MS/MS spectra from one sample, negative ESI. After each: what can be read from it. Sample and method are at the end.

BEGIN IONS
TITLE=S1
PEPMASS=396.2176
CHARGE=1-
61.9882 5
85.9383 3
124.0768 72 C7H10NO-
202.0569 4
202.0788 61
203.0859 34
230.1314 4
245.1542 49 C16H21O2-
254.9076 4
291.7327 2
311.1658 8 C20H23O3- loss of C4H7NO
314.8739 9
378.8647 9
396.2165 100 C24H30NO4- (precursor)
END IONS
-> Formula C24H31NO4 ([M-H]-), rings plus double bonds: 10. No structure assigned. Elutes at 12.5 min. Collision energy 33.

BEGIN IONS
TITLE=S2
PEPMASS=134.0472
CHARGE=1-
66.0099 9
92.0254 5 C4H2N3- loss of CH2N2
107.0246 4
107.0364 12 C4H3N4- loss of HCN
134.0473 100 C5H4N5- (precursor)
END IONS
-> C5H4N5-; most likely C5H5N5 as [M-H]-. No structure assigned. Elutes at 12.4 min. Collision energy 33.
Structure candidates for C5H5N5 [M-H]-, most likely first: Adenine, Nc1nc[nH]c2ncnc1-2, p=0.38; something else, p=0.62

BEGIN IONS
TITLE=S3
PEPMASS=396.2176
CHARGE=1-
61.9881 5
77.9764 2
124.0766 60 C7H10NO-
146.9651 5
202.0788 30
203.0860 16
245.1542 37 C16H21O2-
271.2443 3
311.1677 3
386.4626 3
392.2462 3
396.2166 100 C24H30NO4- (precursor)
END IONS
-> Formula C24H31NO4 ([M-H]-), rings plus double bonds: 10. No structure assigned. Elutes at 12.2 min. Collision energy 33.

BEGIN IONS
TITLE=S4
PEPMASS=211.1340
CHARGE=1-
109.0662 12 C7H9O-
111.0811 10 C7H11O-
121.0797 5
128.0336 5
139.0406 6 C7H7O3- loss of C5H12
154.0637 63 C8H10O3-•
167.1445 57 C11H19O- loss of CO2
196.7693 5
202.0788 52
203.0869 27
211.1343 100 C12H19O3- (precursor)
END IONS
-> C12H19O3-; most likely C12H20O3 as [M-H]-. No structure assigned. Elutes at 12.2 min. Collision energy 33.
Structure candidates for C12H20O3 [M-H]-, most likely first: 3,4-ditert-butyloxolane-2,5-dione, CC(C)(C)C1C(=O)OC(=O)C1C(C)(C)C, p=0.04; 3,3-bis(2-methylpropyl)oxolane-2,5-dione, CC(C)CC1(CC(C)C)CC(=O)OC1=O, p=0.04; 3,5-ditert-butyl-5-hydroxyfuran-2-one, CC(C)(C)C1=CC(O)(C(C)(C)C)OC1=O, p=0.03; something else, p=0.89

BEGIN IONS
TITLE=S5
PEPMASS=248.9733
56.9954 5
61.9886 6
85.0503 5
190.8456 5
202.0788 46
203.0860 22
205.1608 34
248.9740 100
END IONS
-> No annotation. Elutes at 12.2 min. Collision energy 33.

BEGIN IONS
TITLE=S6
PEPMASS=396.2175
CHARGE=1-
59.0142 3 C2H3O2-
61.9884 5
110.0863 2
124.0771 58 C7H10NO-
183.0125 3
202.0788 20
203.0855 8
245.1548 36 C16H21O2-
273.1506 2
311.1684 7 C23H21N-•
339.1461 3
396.2182 100 C24H30NO4- (precursor)
END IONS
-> Formula only (level 4): C24H31NO4, [M-H]-. Elutes at 12.4 min. Collision energy 33.

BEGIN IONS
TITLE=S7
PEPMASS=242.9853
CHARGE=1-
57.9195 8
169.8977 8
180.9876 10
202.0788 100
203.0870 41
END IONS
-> Not annotated. Elutes at 12.2 min. Collision energy 33.

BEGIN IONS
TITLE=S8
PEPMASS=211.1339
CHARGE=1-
61.9883 5
109.0658 10 C7H9O-
111.0814 11 C7H11O-
123.1076 3
139.0395 5 C7H7O3- loss of C5H12
154.0636 49 C8H10O3-•
167.1442 65 C11H19O- loss of CO2
202.0788 26
203.0855 8
211.1341 100 C12H19O3- (precursor)
END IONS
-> C12H19O3-; most likely C12H20O3 as [M-H]-. No structure assigned. Elutes at 12.4 min. Collision energy 33.
Structure candidates for C12H20O3 [M-H]-, most likely first: 3,4-ditert-butyloxolane-2,5-dione, CC(C)(C)C1C(=O)OC(=O)C1C(C)(C)C, p=0.04; 3,3-bis(2-methylpropyl)oxolane-2,5-dione, CC(C)CC1(CC(C)C)CC(=O)OC1=O, p=0.04; 3,5-ditert-butyl-5-hydroxyfuran-2-one, CC(C)(C)C1=CC(O)(C(C)(C)C)OC1=O, p=0.03; something else, p=0.89

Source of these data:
MS platform: Thermo Orbitrap Exploris 120
Preparation in this study: 25 mg colon homogenized in cold 80% methanol, dried, reconstituted; HILIC (BEH Amide) LC on Orbitrap Exploris 120, negative ESI, m/z 70-1050; pooled QC injected every 10 runs.
Sample: run type: pooled QC; material: Colon; chromatography: HILIC; ACQUITY UPLC BEH Amide (150 x 2.1 mm, 1.7 μm)
Project: The colon tissues from TIGARf/f mice,DSS-induced TIGARf/f mice,TIGARf/fVil1-Cre mice and DSS-induced TIGARf/fVil1-Cre mice
